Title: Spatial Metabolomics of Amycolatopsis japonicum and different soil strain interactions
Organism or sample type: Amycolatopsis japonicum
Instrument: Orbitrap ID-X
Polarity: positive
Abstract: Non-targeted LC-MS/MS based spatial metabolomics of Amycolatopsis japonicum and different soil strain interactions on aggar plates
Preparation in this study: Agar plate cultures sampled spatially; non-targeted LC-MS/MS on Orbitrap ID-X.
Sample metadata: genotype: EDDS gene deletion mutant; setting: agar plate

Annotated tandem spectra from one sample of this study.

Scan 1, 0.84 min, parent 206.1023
High (over 33%): m/z 58.0648 [C3H8N+]; 60.0804 [C3H10N+]; 68.0491 [C4H6N+]; 84.0440 [C4H6NO+]; 96.0440 [C5H6NO+]; 101.0230 [C4H5O3+]; 114.0546 [C5H8NO2+]; 118.0859 [C5H12NO2+]; 142.0496 [C6H8NO3+]
Mid (8 to 33%): m/z 57.0332 [C3H5O+]; 59.0727; 61.0838; 85.0280 [C4H5O2+]; 100.0753 [C5H10NO+]; 102.0910 [C5H12NO+]; 146.0445 [C5H8NO4+]; 147.0479; 160.0602 [C6H10NO4+]; 206.1022 [C8H16NO5+ (precursor)]
Low (up to 8%): m/z 55.0176 [C3H3O+]; 56.0492 [C3H6N+]; 60.0441 [C2H6NO+]; 76.0390 [C2H6NO2+]; 83.0124 [C4H3O2+]; 96.0804; 100.0389 [C4H6NO2+]; 146.0810; 147.0284 [C5H7O5+]
Result: Ion formula C8H16NO5+; adduct and structure open. (p = 0.96)

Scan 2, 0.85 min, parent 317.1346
High (over 33%): m/z 84.0442 [C4H6NO+]; 84.0806 [C5H10N+]; 114.0548 [C5H8NO2+]; 134.0600 [C8H8NO+]; 142.0499 [C6H8NO3+]
Mid (8 to 33%): m/z 68.0493 [C4H6N+]; 70.0649 [C4H8N+]; 82.0649 [C5H8N+]; 98.0599 [C5H8NO+]; 110.0599 [C6H8NO+]; 124.0392 [C6H6NO2+]; 126.0913 [C7H12NO+]; 128.0705 [C6H10NO2+]; 129.1021 [C6H13N2O+]; 135.0440 [C8H7O2+]; 136.0757 [C8H10NO+]; 152.0706 [C8H10NO2+]; 162.0550 [C9H8NO2+]; 180.0658 [C9H10NO3+]; 221.0924 [C11H13N2O3+]; 317.1353 [C13H21N2O7+ (precursor)]
Low (up to 8%): m/z 60.0442 [C2H6NO+]; 86.0598 [C4H8NO+]; 108.0806 [C7H10N+]; 130.0497 [C5H8NO3+]; 170.0450 [C7H8NO4+]; 198.0761 [C9H12NO4+]; 239.1031 [C11H15N2O4+]
Result: C13H21N2O7+; most likely C13H20N2O7 as [M+H]+. No structure assigned. Class: Carboxylic acids and derivatives. (p = 0.90)

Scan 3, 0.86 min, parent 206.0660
High (over 33%): m/z 58.0653 [C3H8N+]; 60.0809 [C3H10N+]; 68.0497 [C4H6N+]; 84.0447 [C4H6NO+]; 96.0448 [C5H6NO+]; 114.0555 [C5H8NO2+]; 142.0508
Mid (8 to 33%): m/z 56.0497 [C3H6N+]; 57.0337 [C3H5O+]; 59.0731; 60.0446 [C2H6NO+]; 61.0843; 69.0337 [C4H5O+]; 76.0759 [C3H10NO+]; 83.0494 [C5H7O+]; 85.0287 [C4H5O2+]; 85.0480; 96.0812; 100.0398 [C4H6NO2+]; 100.0761 [C5H10NO+]; 101.0237 [C4H5O3+]; 102.0918; 118.0869 [C5H12NO2+]; 128.0349 [C5H6NO3+]; 146.0458; 146.0820; 147.0491; 160.0614
Result: C7H12NO6+; most likely C7H11NO6 as [M+H]+. No structure assigned. (p = 0.97).
Structure candidates for C7H11NO6 [M+H]+, most likely first: 2-(carboxymethylamino)pentanedioic acid, O=C(O)CCC(NCC(=O)O)C(=O)O: 49%; something else: 51%

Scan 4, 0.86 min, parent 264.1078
High (over 33%): m/z 56.0493 [C3H6N+]; 84.0441 [C4H6NO+]; 88.0754 [C4H10NO+]; 130.0497 [C5H8NO3+]
Mid (8 to 33%): m/z 57.0526; 70.0648 [C4H8N+]; 71.0489 [C4H7O+]; 74.0598 [C3H8NO+]; 84.0805 [C5H10N+]; 85.0281 [C4H5O2+]; 85.0475; 88.0390 [C3H6NO2+]; 89.0424; 89.0788; 98.0598 [C5H8NO+]; 102.0547 [C4H8NO2+]; 103.0580; 114.0547 [C5H8NO2+]; 126.0547 [C6H8NO2+]; 131.0531; 134.0810 [C5H12NO3+]; 135.0844
Low (up to 8%): m/z 72.0806 [C4H10N+]; 114.0912 [C6H12NO+]; 128.0704 [C6H10NO2+]; 148.0604 [C5H10NO4+]; 152.0705 [C8H10NO2+]; 161.0003
Result: C10H18NO7+; most likely C10H17NO7 as [M+H]+. No structure assigned. (p = 0.96)

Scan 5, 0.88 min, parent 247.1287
High (over 33%): m/z 72.0806 [C4H10N+]; 84.0442 [C4H6NO+]; 86.0962 [C5H12N+]; 130.0499 [C5H8NO3+]; 142.0863 [C7H12NO2+]
Mid (8 to 33%): m/z 55.0541 [C4H7+]; 58.0650 [C3H8N+]; 76.0755 [C3H10NO+]; 84.0806 [C5H10N+]; 148.0605 [C5H10NO4+]
Low (up to 8%): m/z 56.0494 [C3H6N+]; 69.0697 [C5H9+]; 70.0649 [C4H8N+]; 82.0650; 90.0548; 96.0806; 98.0600; 100.0756; 102.0549 [C4H8NO2+]; 112.0756; 124.0757 [C7H10NO+]; 125.0708; 126.0913 [C7H12NO+]; 128.0706; 141.1024; 183.1133; 187.1080; 188.0918
Result: C10H19N2O5+; most likely C10H18N2O5 as [M+H]+. No structure assigned. (p = 0.97).
Structure candidates for C10H18N2O5 [M+H]+, most likely first: gamma-glutamylvaline, CC(C)C(NC(=O)CCC(N)C(=O)O)C(=O)O: 7%; Val-Glu, CC(C)C(N)C(=O)NC(CCC(=O)O)C(=O)O: 4%; something else: 89%

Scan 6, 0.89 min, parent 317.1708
High (over 33%): m/z 84.0804 [C5H10N+]; 126.0910 [C7H12NO+]
Mid (8 to 33%): m/z 84.0440 [C4H6NO+]; 85.0838; 114.0547 [C5H8NO2+]; 127.0944; 130.0496 [C5H8NO3+]; 189.1232 [C8H17N2O3+]
Low (up to 8%): m/z 70.0647 [C4H8N+]; 72.0804 [C4H10N+]; 85.0279; 86.0960 [C5H12N+]; 90.0546; 98.0596; 100.0751; 102.0546 [C4H8NO2+]; 112.0755; 115.0581; 126.0548; 128.0703 [C6H10NO2+]; 129.1020 [C6H13N2O+]; 130.0860; 134.0962; 142.0497 [C6H8NO3+]; 143.0529; 143.1175; 144.0656; 156.0651 [C7H10NO3+]
Result: C14H25N2O6+; most likely C14H24N2O6 as [M+H]+. No structure assigned. Class: Carboxylic acids and derivatives. (p = 0.91)

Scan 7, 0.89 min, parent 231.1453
High (over 33%): m/z 70.0649 [C4H8N+]; 100.0754 [C5H10NO+]; 101.0788; 116.0704 [C5H10NO2+]
Mid (8 to 33%): m/z 72.0805 [C4H10N+]; 88.0390 [C3H6NO2+]; 114.0912 [C6H12NO+]; 115.0864 [C5H11N2O+]; 157.0970 [C7H13N2O2+]; 158.0810 [C7H12NO3+]
Low (up to 8%): m/z 56.0493 [C3H6N+]; 57.0446 [C2H5N2+]; 58.0649; 60.0442 [C2H6NO+]; 70.0284 [C3H4NO+]; 71.0489 [C4H7O+]; 72.0442; 74.0234; 74.0710; 84.0442 [C4H6NO+]; 84.0805 [C5H10N+]; 112.0755 [C6H10NO+]; 115.0948; 125.0707 [C6H9N2O+]; 126.0912 [C7H12NO+]; 171.0766 [C7H11N2O3+]; 196.0606; 231.1452 [C9H19N4O3+ (precursor)]
Result: C9H19N4O3+; most likely C9H18N4O3 as [M+H]+. No structure assigned. (p = 0.97)

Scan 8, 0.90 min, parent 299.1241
High (over 33%): m/z 169.0971 [C8H13N2O2+]; 299.1240 [C13H19N2O6+ (precursor)]
Mid (8 to 33%): m/z 85.0283 [C4H5O2+]; 123.0915 [C7H11N2+]
Low (up to 8%): m/z 57.0334; 70.0650; 83.0602; 84.0443; 97.0759 [C5H9N2+]; 109.0758; 113.0233; 114.0549; 134.0599; 142.0494; 151.0862; 195.1127; 207.1129; 209.0920; 239.1023; 253.1173; 281.1133
Result: Ion formula C13H19N2O6+; adduct and structure open. (p = 1.00)

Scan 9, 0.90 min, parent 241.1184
High (over 33%): m/z 241.1181 [C11H17N2O4+ (precursor)]
Mid (8 to 33%): m/z 123.0915 [C7H11N2+]; 155.0813 [C7H11N2O2+]; 168.0893 [C8H12N2O2+•]; 169.0970 [C8H13N2O2+]; 195.1126 [C10H15N2O2+]
Low (up to 8%): m/z 55.0542 [C4H7+]; 70.0650 [C4H8N+]; 82.0651 [C5H8N+]; 84.0443 [C4H6NO+]; 84.0807 [C5H10N+]; 85.0283 [C4H5O2+]; 87.0439 [C4H7O2+]; 95.0601 [C5H7N2+]; 96.0806 [C6H10N+]; 97.0759 [C5H9N2+]; 109.0758 [C6H9N2+]; 111.0551 [C5H7N2O+]; 111.0915 [C6H11N2+]; 122.0838 [C7H10N2+•]; 124.0996; 135.0918 [C8H11N2+]; 149.1073 [C9H13N2+]; 151.1229 [C9H15N2+]; 152.0706 [C8H10NO2+]; 153.0657 [C7H9N2O2+]; 167.0817 [C8H11N2O2+]; 181.0972 [C9H13N2O2+]
Result: Ion formula C11H17N2O4+; adduct and structure open. (p = 0.99)

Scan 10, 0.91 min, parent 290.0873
High (over 33%): m/z 81.0332 [C5H5O+]; 98.0598 [C5H8NO+]; 101.0231 [C4H5O3+]; 126.0547 [C6H8NO2+]; 138.0549 [C7H8NO2+]; 144.0655 [C6H10NO3+]; 172.0605 [C7H10NO4+]
Mid (8 to 33%): m/z 70.0648 [C4H8N+]; 73.0281 [C3H5O2+]; 80.0491 [C5H6N+]; 84.0442 [C4H6NO+]; 100.0391 [C4H6NO2+]; 108.0442 [C6H6NO+]; 109.0281 [C6H5O2+]; 127.0387 [C6H7O3+]; 152.0704 [C8H10NO2+]; 180.0656 [C9H10NO3+]
Low (up to 8%): m/z 82.0648 [C5H8N+]; 83.0488; 99.0438 [C5H7O2+]; 110.0596 [C6H8NO+]; 114.0547 [C5H8NO2+]; 128.0705; 130.0497 [C5H8NO3+]; 180.1020; 208.0607 [C10H10NO4+]; 226.0717; 272.0765
Result: C11H16NO8+; most likely C11H15NO8 as [M+H]+. No structure assigned. (p = 0.84).
Structure candidates for C11H15NO8 [M+H]+, most likely first: 2-succinylamino-6-oxoheptanedioic acid, O=C(O)CCC(=O)NC(CCCC(=O)C(=O)O)C(=O)O: 48%; something else: 52%

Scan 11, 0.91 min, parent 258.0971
High (over 33%): m/z 70.0650 [C4H8N+]; 100.0755 [C5H10NO+]; 126.0912 [C7H12NO+]; 152.0705 [C8H10NO2+]
Mid (8 to 33%): m/z 79.0541 [C6H7+]; 81.0697 [C6H9+]; 84.0442 [C4H6NO+]; 98.0963 [C6H12N+]; 99.0803 [C6H11O+]; 107.0490 [C7H7O+]; 109.0646 [C7H9O+]; 124.0756 [C7H10NO+]; 135.0440 [C8H7O2+]; 137.0599 [C8H9O2+]; 154.0861 [C8H12NO2+]; 170.0813 [C8H12NO3+]; 180.0656 [C9H10NO3+]; 198.0759 [C9H12NO4+]
Low (up to 8%): m/z 55.0542 [C4H7+]; 60.0442 [C2H6NO+]; 82.0649 [C5H8N+]; 85.0282 [C4H5O2+]; 91.0542 [C7H7+]; 95.0489 [C6H7O+]; 108.0806 [C7H10N+]; 112.0755 [C6H10NO+]; 125.0596 [C7H9O2+]; 181.0499 [C9H9O4+]
Result: Ion formula C11H16NO6+; adduct and structure open. (p = 0.99)

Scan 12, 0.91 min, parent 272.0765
High (over 33%): m/z 81.0332 [C5H5O+]; 138.0549 [C7H8NO2+]
Mid (8 to 33%): m/z 56.0493 [C3H6N+]; 98.0598 [C5H8NO+]; 100.0390 [C4H6NO2+]; 126.0547 [C6H8NO2+]; 127.0388 [C6H7O3+]; 152.0703 [C8H10NO2+]; 180.0656 [C9H10NO3+]
Low (up to 8%): m/z 67.0539; 70.0649; 82.0649; 83.0489; 84.0442 [C4H6NO+]; 85.0282; 96.0441 [C5H6NO+]; 99.0438; 101.0232; 101.0706; 109.0282 [C6H5O2+]; 110.0599 [C6H8NO+]; 130.0497 [C5H8NO3+]; 142.0498; 144.0656 [C6H10NO3+]; 154.0497; 162.0547; 164.0705 [C9H10NO2+]; 208.0602 [C10H10NO4+]
Result: Ion formula C11H14NO7+; adduct and structure open. Class: Carboxylic acids and derivatives. (p = 1.00).
Structure candidates, most likely first: 2-succinylamino-6-oxoheptanedioic acid, O=C(O)CCC(=O)NC(CCCC(=O)C(=O)O)C(=O)O as [M+H-H2O]+: 25%; 2-(2,5-dioxopyrrolidin-1-yl)-6-oxoheptanedioic acid, O=C(O)C(=O)CCCC(C(=O)O)N1C(=O)CCC1=O as [M+H]+: 10%; something else: 65%

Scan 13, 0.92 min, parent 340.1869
High (over 33%): m/z 112.0755 [C6H10NO+]; 169.0971 [C8H13N2O2+]; 340.1875 [C16H26N3O5+ (precursor)]
Mid (8 to 33%): m/z 70.0648 [C4H8N+]; 84.0805 [C5H10N+]; 86.0961 [C5H12N+]; 130.0497 [C5H8NO3+]; 280.1658 [C14H22N3O3+]; 298.1773
Low (up to 8%): m/z 82.0647; 84.0439 [C4H6NO+]; 85.0283; 97.0762 [C5H9N2+]; 110.0956 [C7H12N+]; 123.0916 [C7H11N2+]; 128.1066; 130.0856 [C6H12NO2+]; 134.0963; 223.0675; 253.1568; 281.1513; 296.1950
Result: Ion formula C16H26N3O5+; adduct and structure open. (p = 0.96)

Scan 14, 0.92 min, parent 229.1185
High (over 33%): m/z 58.0654 [C3H8N+]; 70.0654 [C4H8N+]; 72.0810 [C4H10N+]; 82.0654 [C5H8N+]; 84.0447 [C4H6NO+]
Mid (8 to 33%): m/z 55.0545 [C4H7+]; 56.0498 [C3H6N+]; 83.0608 [C4H7N2+]; 86.0603 [C4H8NO+]; 100.0760 [C5H10NO+]; 109.0768 [C6H9N2+]; 110.0606 [C6H8NO+]; 118.0870 [C5H12NO2+]; 124.0764 [C7H10NO+]; 127.0874; 130.0507 [C5H8NO3+]; 141.1032; 142.0873; 154.9827; 169.0983; 183.1145; 187.1087
Low (up to 8%): m/z 68.0497 [C4H6N+]; 84.0808 [C5H10N+]; 125.0717 [C6H9N2O+]; 142.9825; 151.0877; 229.1205 [C10H17N2O4+ (precursor)]
Result: Ion formula C10H17N2O4+; adduct and structure open. (p = 1.00)

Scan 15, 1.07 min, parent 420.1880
High (over 33%): m/z 150.0913 [C9H12NO+]; 156.0769 [C6H10N3O2+]
Mid (8 to 33%): m/z 110.0712 [C5H8N3+]; 124.0873 [C6H10N3+]; 136.0623 [C5H6N5+]; 168.0771 [C7H10N3O2+]; 197.1032 [C8H13N4O2+]; 225.0989 [C11H15NO4+•]; 243.1089 [C9H15N4O4+]; 253.0928 [C10H13N4O4+]
Low (up to 8%): m/z 64.0948; 175.2211; 265.1198; 327.8976; 341.1574
Result: C19H26N5O6+; most likely C19H25N5O6 as [M+H]+. No structure assigned. (p = 0.94)

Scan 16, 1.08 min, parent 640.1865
High (over 33%): m/z 112.0510 [C4H6N3O+]
Mid (8 to 33%): m/z 299.1259; 317.1362; 324.0605 [C16H10N3O5+]
Low (up to 8%): m/z 281.1138
Result: Ion formula C22H35N5O15P+; adduct and structure open. (p = 0.99)

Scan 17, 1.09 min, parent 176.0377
High (over 33%): m/z 70.0649 [C4H8N+]; 84.0442 [C4H6NO+]
Mid (8 to 33%): m/z 55.0541 [C4H7+]; 55.9343; 56.0493 [C3H6N+]; 71.0489 [C4H7O+]; 71.0682; 82.0649 [C5H8N+]; 84.0805 [C5H10N+]; 86.0599 [C4H8NO+]; 98.0599 [C5H8NO+]; 100.0213 [C4H6NS+]; 112.0214 [C5H6NS+]; 116.0704 [C5H10NO2+]; 130.0320 [C5H8NOS+]; 130.0864
Low (up to 8%): m/z 60.0555; 68.0492 [C4H6N+]; 72.9370; 74.0236 [C2H4NO2+]; 74.0598 [C3H8NO+]; 85.0102 [C4H5S+]; 88.0392 [C3H6NO2+]; 102.0371 [C4H8NS+]; 112.0753 [C6H10NO+]; 113.0706; 140.0705; 158.0271 [C6H8NO2S+]
Result: Ion formula C6H10NO3S+; adduct and structure open. (p = 0.96)

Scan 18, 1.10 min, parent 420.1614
High (over 33%): m/z 128.0704 [C6H10NO2+]
Mid (8 to 33%): m/z 84.0442 [C4H6NO+]; 129.0739; 130.0498 [C5H8NO3+]; 150.0912 [C9H12NO+]; 173.0923 [C7H13N2O3+]; 191.1026 [C7H15N2O4+]; 291.1201
Low (up to 8%): m/z 70.0648 [C4H8N+]; 82.0649 [C5H8N+]; 84.0805 [C5H10N+]; 95.0600 [C5H7N2+]; 102.0546 [C4H8NO2+]; 110.0711 [C5H8N3+]; 114.0550 [C5H8NO2+]; 124.0869; 134.0964 [C9H12N+]; 135.1004; 138.1023; 142.0501 [C6H8NO3+]; 148.0605 [C5H10NO4+]; 156.0768 [C6H10N3O2+]; 174.0760; 197.1038; 225.0986; 239.1039; 243.1084; 255.0989
Result: C16H26N3O10+; most likely C16H25N3O10 as [M+H]+. No structure assigned. (p = 0.99)

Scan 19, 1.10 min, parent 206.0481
High (over 33%): m/z 56.0493 [C3H6N+]; 58.9948 [C2H3S+]; 68.0492 [C4H6N+]; 114.0370 [C5H8NS+]; 160.0426 [C6H10NO2S+]
Mid (8 to 33%): m/z 60.0441 [C2H6NO+]; 70.0648 [C4H8N+]; 74.0598 [C3H8NO+]; 80.0492 [C5H6N+]; 84.0441 [C4H6NO+]; 85.0281 [C4H5O2+]; 86.0055 [C3H4NS+]; 86.9896 [C3H3OS+]; 87.0134; 88.0212 [C3H6NS+]; 96.0441 [C5H6NO+]; 100.0754 [C5H10NO+]; 102.0547 [C4H8NO2+]; 114.0549 [C5H8NO2+]; 136.0616; 142.0500 [C6H8NO3+]; 146.0814 [C6H12NO3+]
Low (up to 8%): m/z 61.0103 [C2H5S+]; 84.0805 [C5H10N+]; 100.0391 [C4H6NO2+]; 131.0492; 132.0478 [C5H10NOS+]; 160.1336
Result: C7H12NO4S+; most likely C7H11NO4S as [M+H]+. No structure assigned. Class: Carboxylic acids and derivatives. (p = 0.87)

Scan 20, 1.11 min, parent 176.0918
High (over 33%): m/z 70.0649 [C4H8N+]
Mid (8 to 33%): m/z 55.0541 [C4H7+]; 56.0493 [C3H6N+]; 71.0489 [C4H7O+]; 71.0683; 84.0442 [C4H6NO+]; 86.0598 [C4H8NO+]; 98.0599 [C5H8NO+]; 116.0704 [C5H10NO2+]
Low (up to 8%): m/z 55.0175; 55.9342; 58.0650; 60.0442 [C2H6NO+]; 60.0554; 68.0492 [C4H6N+]; 72.0806; 73.0840; 82.0649 [C5H8N+]; 84.0806 [C5H10N+]; 85.0474; 87.0439; 88.0755 [C4H10NO+]; 113.0709; 114.0552; 115.0581; 130.0497; 130.0862 [C6H12NO2+]; 140.0708 [C7H10NO2+]
Result: C7H14NO4+; most likely C7H13NO4 as [M+H]+. No structure assigned. (p = 0.96)

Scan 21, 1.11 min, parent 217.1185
High (over 33%): m/z 70.0648 [C4H8N+]
Mid (8 to 33%): m/z 74.0598 [C3H8NO+]; 112.0755 [C6H10NO+]; 116.0704 [C5H10NO2+]
Low (up to 8%): m/z 56.0493; 60.0442; 60.0554; 71.0489; 72.0806; 74.0234; 84.0441; 84.0806; 88.0754; 95.0601; 98.0598; 115.0864 [C5H11N2O+]; 157.0970; 158.0809 [C7H12NO3+]; 175.1078
Result: C9H17N2O4+; most likely C9H16N2O4 as [M+H]+. No structure assigned. Class: Carboxylic acids and derivatives. (p = 0.99).
Structure candidates for C9H16N2O4 [M+H]+, most likely first: 2,5-Bis(acetylamino)pentanoic acid, CC(=O)NCCCC(NC(C)=O)C(=O)O: 27%; 5-amino-2-(diacetylamino)pentanoic acid, CC(=O)N(C(C)=O)C(CCCN)C(=O)O: 4%; something else: 69%

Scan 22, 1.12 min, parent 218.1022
High (over 33%): m/z 70.0650 [C4H8N+]; 87.0439 [C4H7O2+]
Mid (8 to 33%): m/z 56.0494 [C3H6N+]; 71.0683; 84.0443 [C4H6NO+]; 86.0599 [C4H8NO+]; 90.0549 [C3H8NO2+]; 94.0650 [C6H8N+]; 98.0600 [C5H8NO+]; 108.0806 [C7H10N+]; 112.0757 [C6H10NO+]; 113.0709; 114.0550 [C5H8NO2+]; 115.0865; 126.0549 [C6H8NO2+]; 126.0913 [C7H12NO+]; 154.0864 [C8H12NO2+]; 159.0765; 172.0972 [C8H14NO3+]
Low (up to 8%): m/z 60.0442 [C2H6NO+]; 67.0540 [C5H7+]; 83.0491 [C5H7O+]; 84.0806 [C5H10N+]; 98.0964 [C6H12N+]; 104.0706 [C4H10NO2+]; 111.0440 [C6H7O2+]; 113.0792; 172.0607 [C7H10NO4+]
Result: C9H16NO5+; most likely C9H15NO5 as [M+H]+. No structure assigned. (p = 0.98)
